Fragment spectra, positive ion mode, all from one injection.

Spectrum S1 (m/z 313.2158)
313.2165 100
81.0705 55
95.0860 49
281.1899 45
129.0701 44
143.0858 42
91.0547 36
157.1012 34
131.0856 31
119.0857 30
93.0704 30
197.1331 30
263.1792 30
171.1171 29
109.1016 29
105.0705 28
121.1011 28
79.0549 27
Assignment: Ion formula C21H29O2+; adduct and structure open. (p = 1.00). Retention time: 11.1 min.
Peak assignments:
79.0549: C6H7+
81.0705: C6H9+
91.0547: C7H7+
93.0704: C7H9+
95.0860: C7H11+
105.0705: C8H9+
109.1016: C8H13+
119.0857: C9H11+ loss of C12H18O2
121.1011: C9H13+ loss of C12H16O2
129.0701: C10H9+ loss of C11H20O2
131.0856: C10H11+ loss of C11H18O2
143.0858: C11H11+ loss of C10H18O2
157.1012: C12H13+ loss of C9H16O2
171.1171: C13H15+ loss of C8H14O2
197.1331: C15H17+ loss of C6H12O2
263.1792: C20H23+ loss of CH6O2
281.1899: C20H25O+ loss of CH4O
313.2165: precursor

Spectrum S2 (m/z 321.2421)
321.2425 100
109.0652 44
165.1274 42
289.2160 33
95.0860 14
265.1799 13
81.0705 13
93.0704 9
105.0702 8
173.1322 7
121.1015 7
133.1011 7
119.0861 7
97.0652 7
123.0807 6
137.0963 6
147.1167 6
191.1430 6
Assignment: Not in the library, but it fragments like FA 18:3 offset by +42.0106 = +C2H2O. Ion C20H33O3+, neutral C20H32O3. Treat the relationship as a lead only. Retention time: 11.2 min.
Peak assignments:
81.0705: C6H9+
93.0704: C7H9+
95.0860: C7H11+
97.0652: C6H9O+
105.0702: C8H9+
109.0652: C7H9O+
119.0861: C9H11+
121.1015: C9H13+
123.0807: C8H11O+ loss of C12H22O2
133.1011: C10H13+ loss of C10H20O3
137.0963: C9H13O+ loss of C11H20O2
147.1167: C11H15+ loss of C9H18O3
165.1274: C11H17O+ loss of C9H16O2
173.1322: C13H17+ loss of C7H16O3
191.1430: C13H19O+ loss of C7H14O2
265.1799: C16H25O3+ loss of C4H8
321.2425: precursor

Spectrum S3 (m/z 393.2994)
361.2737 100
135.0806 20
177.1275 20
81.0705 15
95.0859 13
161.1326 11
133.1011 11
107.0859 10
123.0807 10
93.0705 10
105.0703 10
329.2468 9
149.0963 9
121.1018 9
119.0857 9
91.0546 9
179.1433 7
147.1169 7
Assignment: Ion formula C24H41O4+; adduct and structure open. (p = 0.99). Retention time: 11.3 min.
Peak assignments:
81.0705: C6H9+
91.0546: C7H7+
93.0705: C7H9+
95.0859: C7H11+
105.0703: C8H9+
107.0859: C8H11+
119.0857: C9H11+
121.1018: C9H13+
123.0807: C8H11O+
133.1011: C10H13+
135.0806: C9H11O+
147.1169: C11H15+
149.0963: C10H13O+
161.1326: C12H17+
177.1275: C12H17O+
179.1433: C12H19O+
361.2737: C23H37O3+ loss of CH4O

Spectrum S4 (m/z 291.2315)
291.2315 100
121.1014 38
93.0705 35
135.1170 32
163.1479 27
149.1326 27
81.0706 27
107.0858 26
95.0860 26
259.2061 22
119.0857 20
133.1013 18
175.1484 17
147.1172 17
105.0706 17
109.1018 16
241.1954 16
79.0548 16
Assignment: C19H31O2+ fits the precursor and fragments; [M+H]+ of C19H30O2. Structure not assigned. Retention time: 11.3 min.
Peak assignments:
79.0548: C6H7+
81.0706: C6H9+
93.0705: C7H9+ loss of C12H22O2
95.0860: C7H11+ loss of C12H20O2
105.0706: C8H9+ loss of C11H22O2
107.0858: C8H11+ loss of C11H20O2
109.1018: C8H13+ loss of C11H18O2
119.0857: C9H11+ loss of C10H20O2
121.1014: C9H13+ loss of C10H18O2
133.1013: C10H13+ loss of C9H18O2
135.1170: C10H15+ loss of C9H16O2
147.1172: C11H15+ loss of C8H16O2
149.1326: C11H17+ loss of C8H14O2
163.1479: C12H19+ loss of C7H12O2
175.1484: C13H19+ loss of C6H12O2
241.1954: C18H25+ loss of CH6O2
259.2061: C18H27O+ loss of CH4O
291.2315: precursor

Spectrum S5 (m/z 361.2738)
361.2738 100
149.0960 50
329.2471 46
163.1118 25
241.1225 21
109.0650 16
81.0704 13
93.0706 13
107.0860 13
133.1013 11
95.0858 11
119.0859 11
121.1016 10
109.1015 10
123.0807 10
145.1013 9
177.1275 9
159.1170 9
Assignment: Ion formula C23H37O3+; adduct and structure open. (p = 0.99). Retention time: 11.4 min.
Peak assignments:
81.0704: C6H9+
93.0706: C7H9+
95.0858: C7H11+
107.0860: C8H11+
109.0650: C7H9O+
109.1015: C8H13+
119.0859: C9H11+
121.1016: C9H13+
123.0807: C8H11O+
133.1013: C10H13+
145.1013: C11H13+
149.0960: C10H13O+
159.1170: C12H15+
163.1118: C11H15O+ loss of C12H22O2
177.1275: C12H17O+ loss of C11H20O2
329.2471: C22H33O2+ loss of CH4O
361.2738: precursor

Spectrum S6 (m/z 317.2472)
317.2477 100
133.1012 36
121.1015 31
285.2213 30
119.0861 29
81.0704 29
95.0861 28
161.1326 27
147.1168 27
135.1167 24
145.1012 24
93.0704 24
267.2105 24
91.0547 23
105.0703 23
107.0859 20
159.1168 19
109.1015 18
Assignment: Ion formula C21H33O2+; adduct and structure open. (p = 1.00). Retention time: 11.4 min.
Peak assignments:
81.0704: C6H9+
91.0547: C7H7+
93.0704: C7H9+
95.0861: C7H11+
105.0703: C8H9+
107.0859: C8H11+
109.1015: C8H13+
119.0861: C9H11+ loss of C12H22O2
121.1015: C9H13+ loss of C12H20O2
133.1012: C10H13+ loss of C11H20O2
135.1167: C10H15+ loss of C11H18O2
145.1012: C11H13+ loss of C10H20O2
147.1168: C11H15+ loss of C10H18O2
159.1168: C12H15+ loss of C9H18O2
161.1326: C12H17+ loss of C9H16O2
267.2105: C20H27+ loss of CH6O2
285.2213: C20H29O+ loss of CH4O
317.2477: precursor

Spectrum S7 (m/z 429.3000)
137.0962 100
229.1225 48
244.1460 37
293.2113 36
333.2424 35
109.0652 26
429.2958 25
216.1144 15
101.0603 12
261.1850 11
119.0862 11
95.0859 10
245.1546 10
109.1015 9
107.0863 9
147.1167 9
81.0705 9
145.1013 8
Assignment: Ion formula probably C27H41O4+. (p = 0.88). Retention time: 11.5 min.
Peak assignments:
81.0705: C6H9+
95.0859: C7H11+
101.0603: C5H9O2+
107.0863: C8H11+
109.0652: C7H9O+
109.1015: C8H13+
119.0862: C9H11+
137.0962: C9H13O+
145.1013: C11H13+
147.1167: C11H15+
216.1144: C14H16O2+•
229.1225: C15H17O2+
244.1460: C16H20O2+•
245.1546: C16H21O2+ loss of C11H20O2
261.1850: C17H25O2+ loss of C10H16O2
293.2113: C18H29O3+ loss of C9H12O
333.2424: C21H33O3+ loss of C6H8O
429.2958: precursor

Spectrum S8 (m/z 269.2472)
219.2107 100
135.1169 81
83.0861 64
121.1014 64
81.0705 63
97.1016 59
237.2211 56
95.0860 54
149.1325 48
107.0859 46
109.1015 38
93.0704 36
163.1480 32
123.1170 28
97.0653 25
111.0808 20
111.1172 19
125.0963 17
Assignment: Ion formula C17H33O2+; adduct and structure open. Class: Fatty Acyls. (p = 1.00). Retention time: 11.5 min.
Possible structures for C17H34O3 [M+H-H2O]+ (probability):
methyl 7-hydroxyhexadecanoate, CCCCCCCCCC(O)CCCCCC(=O)OC 7%
methyl 10-hydroxyhexadecanoate, CCCCCCC(O)CCCCCCCCC(=O)OC 7%
methyl 8-hydroxyhexadecanoate, CCCCCCCCC(O)CCCCCCC(=O)OC 6%
methyl 6-hydroxyhexadecanoate, CCCCCCCCCCC(O)CCCCC(=O)OC 5%
methyl 9-hydroxyhexadecanoate, CCCCCCCC(O)CCCCCCCC(=O)OC 3%
none of these 72%
Peak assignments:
81.0705: C6H9+ loss of C11H24O2
83.0861: C6H11+ loss of C11H22O2
93.0704: C7H9+ loss of C10H24O2
95.0860: C7H11+ loss of C10H22O2
97.0653: C6H9O+ loss of C11H24O
97.1016: C7H13+ loss of C10H20O2
107.0859: C8H11+ loss of C9H22O2
109.1015: C8H13+ loss of C9H20O2
111.0808: C7H11O+ loss of C10H22O
111.1172: C8H15+ loss of C9H18O2
121.1014: C9H13+ loss of C8H20O2
123.1170: C9H15+ loss of C8H18O2
125.0963: C8H13O+ loss of C9H20O
135.1169: C10H15+ loss of C7H18O2
219.2107: C16H27+ loss of CH6O2
237.2211: C16H29O+ loss of CH4O

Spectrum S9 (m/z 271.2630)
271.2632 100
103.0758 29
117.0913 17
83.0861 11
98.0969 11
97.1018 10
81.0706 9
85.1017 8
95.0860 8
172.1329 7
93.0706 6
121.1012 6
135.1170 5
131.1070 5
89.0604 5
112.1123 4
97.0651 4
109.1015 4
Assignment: C17H35O2+; most likely C17H34O2 as [M+H]+. No structure assigned. (p = 0.99). Retention time: 12.1 min.
Peak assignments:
81.0706: C6H9+ loss of C11H26O2
83.0861: C6H11+ loss of C11H24O2
85.1017: C6H13+ loss of C11H22O2
93.0706: C7H9+ loss of C10H26O2
95.0860: C7H11+ loss of C10H24O2
97.0651: C6H9O+ loss of C11H26O
97.1018: C7H13+ loss of C10H22O2
103.0758: C5H11O2+ loss of C12H24
109.1015: C8H13+ loss of C9H22O2
117.0913: C6H13O2+ loss of C11H22
121.1012: C9H13+ loss of C8H22O2
131.1070: C7H15O2+ loss of C10H20
135.1170: C10H15+ loss of C7H20O2
271.2632: precursor

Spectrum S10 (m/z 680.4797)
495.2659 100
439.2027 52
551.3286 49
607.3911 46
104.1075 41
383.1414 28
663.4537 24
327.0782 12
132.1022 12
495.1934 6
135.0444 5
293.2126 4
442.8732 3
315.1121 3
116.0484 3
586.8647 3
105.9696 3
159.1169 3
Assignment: Ion formula C42H67NO4P+; adduct and structure open. Class: Organic phosphoric acids and derivatives. (p = 0.94). Retention time: 12.1 min.
Peak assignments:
327.0782: C18H16O4P+
383.1414: C22H24O4P+
439.2027: C26H32O4P+
495.2659: C30H40O4P+ loss of C12H27N
551.3286: C34H48O4P+ loss of C8H19N
607.3911: C38H56O4P+ loss of C4H11N
663.4537: C42H64O4P+ loss of NH3

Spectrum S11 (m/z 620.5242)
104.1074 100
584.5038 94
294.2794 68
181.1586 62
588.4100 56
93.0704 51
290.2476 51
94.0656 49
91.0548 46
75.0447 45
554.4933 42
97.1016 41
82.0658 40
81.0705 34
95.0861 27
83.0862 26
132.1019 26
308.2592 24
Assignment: Ion formula C38H70NO5+; adduct and structure open. (p = 0.98). Retention time: 12.2 min.
Peak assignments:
75.0447: C3H7O2+
81.0705: C6H9+
82.0658: C5H8N+
83.0862: C6H11+
91.0548: C7H7+
93.0704: C7H9+
94.0656: C6H8N+
95.0861: C7H11+
97.1016: C7H13+
104.1074: C5H14NO+
132.1019: C6H14NO2+
181.1586: C12H21O+
290.2476: C19H32NO+
294.2794: C19H36NO+
308.2592: C19H34NO2+
554.4933: C37H64NO2+ loss of CH6O3
584.5038: C38H66NO3+ loss of 2 H2O

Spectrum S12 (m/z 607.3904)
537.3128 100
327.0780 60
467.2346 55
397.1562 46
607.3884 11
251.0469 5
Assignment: C38H56O4P+; most likely C38H55O4P as [M+H]+. No structure assigned. Class: Organic phosphoric acids and derivatives. (p = 0.96). Retention time: 12.2 min.
Possible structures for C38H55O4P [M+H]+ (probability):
CCC(C)(C)c1ccc(OP(=O)(Oc2ccccc2)Oc2ccc(C(C)(C)CC)cc2C(C)(C)CC)c(C(C)(C)CC)c1 (in silico) 11%
CCC(C)(C)c1ccc(OP(=O)(Oc2ccc(C(C)(C)CC)cc2)Oc2ccc(C(C)(C)CC)cc2C(C)(C)CC)cc1 (in silico) 5%
none of these 84%
Peak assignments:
251.0469: C12H12O4P+
327.0780: C18H16O4P+
397.1562: C23H26O4P+
467.2346: C28H36O4P+ loss of C10H20
537.3128: C33H46O4P+ loss of C5H10
607.3884: precursor

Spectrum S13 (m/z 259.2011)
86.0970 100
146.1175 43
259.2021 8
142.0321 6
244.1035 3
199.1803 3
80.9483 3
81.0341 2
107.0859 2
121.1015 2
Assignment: C13H27N2O3+; most likely C13H26N2O3 as [M+H]+. No structure assigned. Class: Carboxylic acids and derivatives. (p = 0.98). Retention time: 13.7 min.
Possible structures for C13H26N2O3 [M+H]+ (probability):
Leu-leu-ome, COC(=O)C(CC(C)C)NC(=O)C(N)CC(C)C 23%
none of these 77%
Peak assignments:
86.0970: C5H12N+ loss of C8H15NO3
146.1175: C7H16NO2+ loss of C6H11NO
259.2021: precursor

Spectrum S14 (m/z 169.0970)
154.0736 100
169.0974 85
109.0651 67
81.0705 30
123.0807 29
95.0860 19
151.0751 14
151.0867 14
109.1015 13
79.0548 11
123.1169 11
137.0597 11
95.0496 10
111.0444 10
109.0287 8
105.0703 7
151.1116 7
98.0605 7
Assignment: C8H13N2O2+; most likely C8H12N2O2 as [M+H]+. No structure assigned. (p = 0.92). Retention time: 14.0 min.
Peak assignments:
79.0548: C6H7+ loss of C2H6N2O2
81.0705: C6H9+ loss of C2H4N2O2
95.0496: C6H7O+ loss of C2H6N2O
95.0860: C7H11+ loss of CH2N2O2
98.0605: C5H8NO+ loss of C3H5NO
109.0287: C6H5O2+ loss of C2H8N2
109.0651: C7H9O+ loss of CH4N2O
111.0444: C6H7O2+ loss of C2H6N2
151.0867: C8H11N2O+ loss of H2O
154.0736: C7H10N2O2+•
169.0974: precursor

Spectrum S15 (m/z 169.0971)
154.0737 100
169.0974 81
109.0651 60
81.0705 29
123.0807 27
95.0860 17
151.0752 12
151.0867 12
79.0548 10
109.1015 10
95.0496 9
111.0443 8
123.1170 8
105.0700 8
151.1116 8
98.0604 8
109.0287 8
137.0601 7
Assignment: C8H13N2O2+; most likely C8H12N2O2 as [M+H]+. No structure assigned. (p = 0.92). Retention time: 14.7 min.
Peak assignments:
79.0548: C6H7+ loss of C2H6N2O2
81.0705: C6H9+ loss of C2H4N2O2
95.0496: C6H7O+ loss of C2H6N2O
95.0860: C7H11+ loss of CH2N2O2
98.0604: C5H8NO+ loss of C3H5NO
109.0287: C6H5O2+ loss of C2H8N2
109.0651: C7H9O+ loss of CH4N2O
111.0443: C6H7O2+ loss of C2H6N2
151.0867: C8H11N2O+ loss of H2O
154.0737: C7H10N2O2+•
169.0974: precursor

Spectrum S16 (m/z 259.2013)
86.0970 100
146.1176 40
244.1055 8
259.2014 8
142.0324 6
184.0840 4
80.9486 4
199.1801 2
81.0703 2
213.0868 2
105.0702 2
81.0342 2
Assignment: C13H27N2O3+; most likely C13H26N2O3 as [M+H]+. No structure assigned. Class: Carboxylic acids and derivatives. (p = 0.98). Retention time: 14.9 min.
Possible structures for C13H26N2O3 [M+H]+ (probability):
Leu-leu-ome, COC(=O)C(CC(C)C)NC(=O)C(N)CC(C)C 23%
none of these 77%
Peak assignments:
86.0970: C5H12N+ loss of C8H15NO3
146.1176: C7H16NO2+ loss of C6H11NO
259.2014: precursor

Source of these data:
Source given for the study: environmental samples
MS platform: Q Exactive
Material: seawater dissolved organic matter
Extract: PPL solid-phase extraction
Title: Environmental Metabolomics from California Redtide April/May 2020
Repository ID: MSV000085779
